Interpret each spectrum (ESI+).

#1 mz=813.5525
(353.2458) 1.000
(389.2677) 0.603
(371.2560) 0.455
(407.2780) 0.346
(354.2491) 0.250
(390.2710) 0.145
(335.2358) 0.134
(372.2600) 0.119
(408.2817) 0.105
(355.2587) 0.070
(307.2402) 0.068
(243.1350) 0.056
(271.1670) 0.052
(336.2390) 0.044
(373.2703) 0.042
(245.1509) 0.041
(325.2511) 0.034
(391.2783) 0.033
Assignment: Ion formula C48H77O10+; adduct and structure open. Likely class: Steroids and steroid derivatives. Confidence 1.00. Retention time: 4.9 min.

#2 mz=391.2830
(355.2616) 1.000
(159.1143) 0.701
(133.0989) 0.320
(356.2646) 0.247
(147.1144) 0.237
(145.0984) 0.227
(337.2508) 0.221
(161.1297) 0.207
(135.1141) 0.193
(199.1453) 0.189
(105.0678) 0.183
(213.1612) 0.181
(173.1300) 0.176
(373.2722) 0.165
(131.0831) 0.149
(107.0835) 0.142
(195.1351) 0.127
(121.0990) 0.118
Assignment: Ion formula C24H39O4+; adduct and structure open. Likely class: Steroids and steroid derivatives. Confidence 1.00. Retention time: 4.9 min.

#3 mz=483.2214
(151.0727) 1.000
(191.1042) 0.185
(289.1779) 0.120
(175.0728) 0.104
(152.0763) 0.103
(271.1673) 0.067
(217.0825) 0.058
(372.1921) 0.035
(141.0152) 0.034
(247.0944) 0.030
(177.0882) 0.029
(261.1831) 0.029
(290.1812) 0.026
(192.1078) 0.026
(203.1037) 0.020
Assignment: C24H35O10+; most likely C24H34O10 as [M+H]+. No structure assigned. Confidence 0.92. Retention time: 4.6 min.

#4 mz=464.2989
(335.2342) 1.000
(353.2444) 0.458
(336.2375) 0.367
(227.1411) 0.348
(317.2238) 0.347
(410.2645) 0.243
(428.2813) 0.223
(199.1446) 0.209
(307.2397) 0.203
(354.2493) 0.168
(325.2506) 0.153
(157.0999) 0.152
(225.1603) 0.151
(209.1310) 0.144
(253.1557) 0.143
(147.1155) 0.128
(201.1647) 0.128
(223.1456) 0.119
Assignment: C26H42NO6+; most likely C26H41NO6 as [M+H]+. No structure assigned. Likely class: Steroids and steroid derivatives. Confidence 0.91. Retention time: 4.5 min.
Ranked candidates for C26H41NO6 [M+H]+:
- 7-oxo-glycodeoxycholate, CC(CCC(=O)NCC(=O)O)C1CCC2C3C(=O)CC4CC(O)CCC4(C)C3CC(O)C12C (49%)
- not listed (51%)

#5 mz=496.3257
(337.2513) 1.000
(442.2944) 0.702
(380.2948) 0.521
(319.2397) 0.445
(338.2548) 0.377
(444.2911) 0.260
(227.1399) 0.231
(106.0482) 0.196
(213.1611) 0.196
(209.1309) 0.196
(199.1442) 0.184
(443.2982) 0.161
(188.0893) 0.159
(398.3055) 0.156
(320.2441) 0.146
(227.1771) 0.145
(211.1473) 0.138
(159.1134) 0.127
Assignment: Ser-CA, CC(CCC(=O)NC(CO)C(=O)O)C1CCC2C3C(O)CC4CC(O)CCC4(C)C3CC(O)C12C or a close isomer (C27H45NO7, [M+H]+). Likely class: Steroids and steroid derivatives. Confidence 0.93. Retention time: 4.6 min.
Ranked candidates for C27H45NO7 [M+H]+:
- Ser-CA, CC(CCC(=O)NC(CO)C(=O)O)C1CCC2C3C(O)CC4CC(O)CCC4(C)C3CC(O)C12C (36%)
- not listed (64%)

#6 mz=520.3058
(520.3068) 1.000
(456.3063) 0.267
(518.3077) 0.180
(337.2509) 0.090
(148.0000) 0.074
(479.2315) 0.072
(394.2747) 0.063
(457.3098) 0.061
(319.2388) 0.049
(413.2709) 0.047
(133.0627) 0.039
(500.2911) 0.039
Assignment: Unassigned. Retention time: 4.6 min.

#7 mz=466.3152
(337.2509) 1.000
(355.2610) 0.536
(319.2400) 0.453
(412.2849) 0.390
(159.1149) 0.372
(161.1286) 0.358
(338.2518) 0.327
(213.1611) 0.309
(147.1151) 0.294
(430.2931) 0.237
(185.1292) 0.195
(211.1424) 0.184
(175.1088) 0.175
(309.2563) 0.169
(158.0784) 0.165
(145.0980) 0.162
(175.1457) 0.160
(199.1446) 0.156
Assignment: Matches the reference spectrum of glycohyocholic acid. Formula C26H43NO6, ion [M+H]+, structure CC(CCC(=O)NCC(=O)O)C1CCC2C3C(O)C(O)C4CC(O)CCC4(C)C3CCC12C. Belongs to Steroids and steroid derivatives. Retention time: 4.4 min.

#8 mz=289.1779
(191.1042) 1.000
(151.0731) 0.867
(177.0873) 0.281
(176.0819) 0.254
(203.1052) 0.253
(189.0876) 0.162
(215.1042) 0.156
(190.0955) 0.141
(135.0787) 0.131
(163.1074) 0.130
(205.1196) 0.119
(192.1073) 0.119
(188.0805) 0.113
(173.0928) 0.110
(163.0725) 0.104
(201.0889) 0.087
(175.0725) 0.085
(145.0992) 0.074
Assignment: Ion formula C18H25O3+; adduct and structure open. Confidence 1.00. Retention time: 4.5 min.

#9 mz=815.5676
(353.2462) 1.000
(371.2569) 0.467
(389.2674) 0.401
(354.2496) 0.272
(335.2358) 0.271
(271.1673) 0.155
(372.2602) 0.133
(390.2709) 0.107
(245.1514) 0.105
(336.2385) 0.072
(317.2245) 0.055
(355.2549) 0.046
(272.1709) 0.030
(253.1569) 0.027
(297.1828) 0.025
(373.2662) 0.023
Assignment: Unknown. Retention time: 4.9 min.

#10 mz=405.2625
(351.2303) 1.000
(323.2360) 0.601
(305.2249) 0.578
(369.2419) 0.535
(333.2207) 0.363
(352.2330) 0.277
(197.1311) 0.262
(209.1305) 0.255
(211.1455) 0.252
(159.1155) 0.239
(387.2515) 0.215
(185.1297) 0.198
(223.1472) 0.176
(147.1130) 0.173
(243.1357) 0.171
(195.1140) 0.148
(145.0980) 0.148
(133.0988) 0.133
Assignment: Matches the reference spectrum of 3a-7,12-diketo-cholanic-acid. Formula C24H36O5, ion [M+H]+, structure CC(CCC(=O)O)C1CCC2C3C(=O)CC4CC(O)CCC4(C)C3CC(=O)C12C. Class: Steroids and steroid derivatives. Retention time: 4.6 min.

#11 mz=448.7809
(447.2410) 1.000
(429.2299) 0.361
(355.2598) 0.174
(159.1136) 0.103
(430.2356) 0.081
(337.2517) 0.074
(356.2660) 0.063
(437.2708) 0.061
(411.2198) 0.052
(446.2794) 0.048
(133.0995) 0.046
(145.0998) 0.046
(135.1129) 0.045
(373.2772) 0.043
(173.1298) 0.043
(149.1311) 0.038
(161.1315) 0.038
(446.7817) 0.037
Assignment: Unknown. Retention time: 5.0 min.

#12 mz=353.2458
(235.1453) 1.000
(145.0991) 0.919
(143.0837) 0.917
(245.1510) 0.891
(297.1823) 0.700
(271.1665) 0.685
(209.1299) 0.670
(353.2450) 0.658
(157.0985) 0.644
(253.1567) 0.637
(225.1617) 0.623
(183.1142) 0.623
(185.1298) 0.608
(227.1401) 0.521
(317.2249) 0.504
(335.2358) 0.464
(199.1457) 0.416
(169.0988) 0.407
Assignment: Ion formula C24H33O2+; adduct and structure open. Likely class: Steroids and steroid derivatives. Possibly formed in the source. Confidence 1.00. Retention time: 4.9 min.

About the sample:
Organism: Mus musculus
Mass spectrometer: impact
Preparation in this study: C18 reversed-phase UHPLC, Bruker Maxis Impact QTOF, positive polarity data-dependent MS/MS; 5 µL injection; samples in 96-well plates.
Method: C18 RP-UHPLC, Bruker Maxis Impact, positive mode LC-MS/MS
